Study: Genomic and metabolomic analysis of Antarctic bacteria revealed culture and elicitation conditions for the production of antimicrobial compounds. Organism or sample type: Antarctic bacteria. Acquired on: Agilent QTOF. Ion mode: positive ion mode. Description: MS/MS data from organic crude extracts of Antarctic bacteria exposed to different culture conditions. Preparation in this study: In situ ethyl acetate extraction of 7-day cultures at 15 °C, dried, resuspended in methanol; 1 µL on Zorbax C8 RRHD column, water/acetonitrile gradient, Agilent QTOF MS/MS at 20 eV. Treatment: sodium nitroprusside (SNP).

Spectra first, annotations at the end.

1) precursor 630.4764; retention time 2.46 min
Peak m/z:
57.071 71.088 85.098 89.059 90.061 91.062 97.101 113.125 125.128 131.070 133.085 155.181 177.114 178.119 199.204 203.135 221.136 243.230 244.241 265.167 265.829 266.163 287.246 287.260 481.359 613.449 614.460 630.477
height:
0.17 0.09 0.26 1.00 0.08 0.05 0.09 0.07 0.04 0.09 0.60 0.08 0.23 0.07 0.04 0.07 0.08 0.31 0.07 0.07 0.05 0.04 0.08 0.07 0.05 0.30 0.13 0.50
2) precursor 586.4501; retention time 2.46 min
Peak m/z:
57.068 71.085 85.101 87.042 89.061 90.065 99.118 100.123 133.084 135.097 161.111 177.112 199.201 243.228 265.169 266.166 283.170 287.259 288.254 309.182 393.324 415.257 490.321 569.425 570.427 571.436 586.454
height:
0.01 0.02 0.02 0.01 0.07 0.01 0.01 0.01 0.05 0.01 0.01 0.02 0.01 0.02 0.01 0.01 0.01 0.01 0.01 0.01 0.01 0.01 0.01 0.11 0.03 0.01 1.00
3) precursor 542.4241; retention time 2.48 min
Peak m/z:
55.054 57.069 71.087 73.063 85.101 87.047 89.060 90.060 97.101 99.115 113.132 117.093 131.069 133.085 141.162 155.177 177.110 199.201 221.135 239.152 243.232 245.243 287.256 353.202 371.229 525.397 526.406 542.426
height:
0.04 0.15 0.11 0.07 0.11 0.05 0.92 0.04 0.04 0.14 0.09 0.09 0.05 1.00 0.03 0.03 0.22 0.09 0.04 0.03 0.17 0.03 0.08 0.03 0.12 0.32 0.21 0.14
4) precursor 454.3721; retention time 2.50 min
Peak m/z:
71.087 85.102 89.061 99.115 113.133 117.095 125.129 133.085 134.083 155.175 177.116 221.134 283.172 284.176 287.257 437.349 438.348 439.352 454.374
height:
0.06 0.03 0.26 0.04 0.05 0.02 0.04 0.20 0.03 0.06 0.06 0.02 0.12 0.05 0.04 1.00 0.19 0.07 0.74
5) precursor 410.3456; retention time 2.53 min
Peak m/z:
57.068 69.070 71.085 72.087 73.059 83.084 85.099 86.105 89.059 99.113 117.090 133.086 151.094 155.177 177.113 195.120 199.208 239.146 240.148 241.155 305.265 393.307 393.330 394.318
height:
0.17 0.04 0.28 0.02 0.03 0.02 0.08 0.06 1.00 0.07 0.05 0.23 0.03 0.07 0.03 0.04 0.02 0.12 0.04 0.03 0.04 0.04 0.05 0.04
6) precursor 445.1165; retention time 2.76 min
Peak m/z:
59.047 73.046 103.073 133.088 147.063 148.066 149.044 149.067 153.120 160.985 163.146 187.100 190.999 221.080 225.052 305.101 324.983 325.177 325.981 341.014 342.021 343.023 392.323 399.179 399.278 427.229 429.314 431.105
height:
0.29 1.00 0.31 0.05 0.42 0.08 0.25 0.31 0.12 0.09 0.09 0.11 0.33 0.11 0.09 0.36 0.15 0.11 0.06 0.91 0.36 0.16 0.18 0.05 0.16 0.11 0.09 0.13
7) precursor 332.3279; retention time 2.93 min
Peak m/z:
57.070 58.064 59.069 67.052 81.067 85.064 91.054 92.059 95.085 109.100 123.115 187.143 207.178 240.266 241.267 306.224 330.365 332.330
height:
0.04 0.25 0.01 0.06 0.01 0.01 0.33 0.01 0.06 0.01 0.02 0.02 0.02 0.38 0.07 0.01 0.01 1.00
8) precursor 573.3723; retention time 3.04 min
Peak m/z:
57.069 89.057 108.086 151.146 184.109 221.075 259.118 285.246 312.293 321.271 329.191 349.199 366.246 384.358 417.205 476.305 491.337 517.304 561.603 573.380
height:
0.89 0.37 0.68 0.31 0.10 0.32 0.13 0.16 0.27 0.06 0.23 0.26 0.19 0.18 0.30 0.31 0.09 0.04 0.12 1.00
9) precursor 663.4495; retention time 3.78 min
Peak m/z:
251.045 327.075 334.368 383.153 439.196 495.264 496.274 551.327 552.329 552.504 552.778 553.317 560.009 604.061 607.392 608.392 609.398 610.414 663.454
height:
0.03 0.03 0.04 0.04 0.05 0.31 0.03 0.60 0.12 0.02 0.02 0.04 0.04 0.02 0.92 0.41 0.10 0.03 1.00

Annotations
1 (630.4764): Fragments: 133.085 C6H13O3+, 89.059 C4H9O2+. The ion is C31H68NO11+. Likely class: Organooxygen compounds.
2 (586.4501): C29H64NO10+; most likely C29H60O10 as [M+NH4]+. No structure assigned. Likely class: Organooxygen compounds.
Candidates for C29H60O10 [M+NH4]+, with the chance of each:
  49% CCCCCCCCCCCOCCOCCOCCOCCOCCOCCOCCOCCOCCO
  51% other
3 (542.4241): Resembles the [M+NH4]+ spectrum of Polidocanol (CCCCCCCCCCCCOCCOCCOCCOCCOCCOCCOCCOCCOCCO, m/z 600.4681); the precursor differs by -C3H6O. Ion C27H60NO9+, neutral C27H56O9. The scaffold is a hypothesis.
4 (454.3721): Main product ions: 437.349 C23H49O7+, 283.172 C12H27O7+, 133.085 C6H13O3+, 89.061 C4H9O2+. C23H52NO7+; most likely C23H48O7 as [M+NH4]+. No structure assigned. Likely class: Organooxygen compounds.
Candidates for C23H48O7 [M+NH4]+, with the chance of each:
  50% CCCCCCCCCCCOCCOCCOCCOCCOCCOCCO
  50% other
5 (410.3456): The ion is C21H48NO6+. Another ion of the same compound would help confirm this.
6 (445.1165): Unassigned.
7 (332.3279): Benzyl-dimethyl-tetradecylammonium, CCCCCCCCCCCCCC[N+](C)(C)Cc1ccccc1 or a close isomer (C23H42N, [M]+). Likely class: Benzene and substituted derivatives.
Candidates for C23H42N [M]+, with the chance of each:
  94% Benzyl-dimethyl-tetradecylammonium, CCCCCCCCCCCCCC[N+](C)(C)Cc1ccccc1
  6% other
8 (573.3723): No confident match or formula.
9 (663.4495): Tentative: Tris(2,4-di-tert-butylphenyl)phosphate (C42H63O4P, [M+H]+), CC(C)(C)c1ccc(OP(=O)(Oc2ccc(C(C)(C)C)cc2C(C)(C)C)Oc2ccc(C(C)(C)C)cc2C(C)(C)C)c(C(C)(C)C)c1, or a close isomer. Class: Organic phosphoric acids and derivatives.
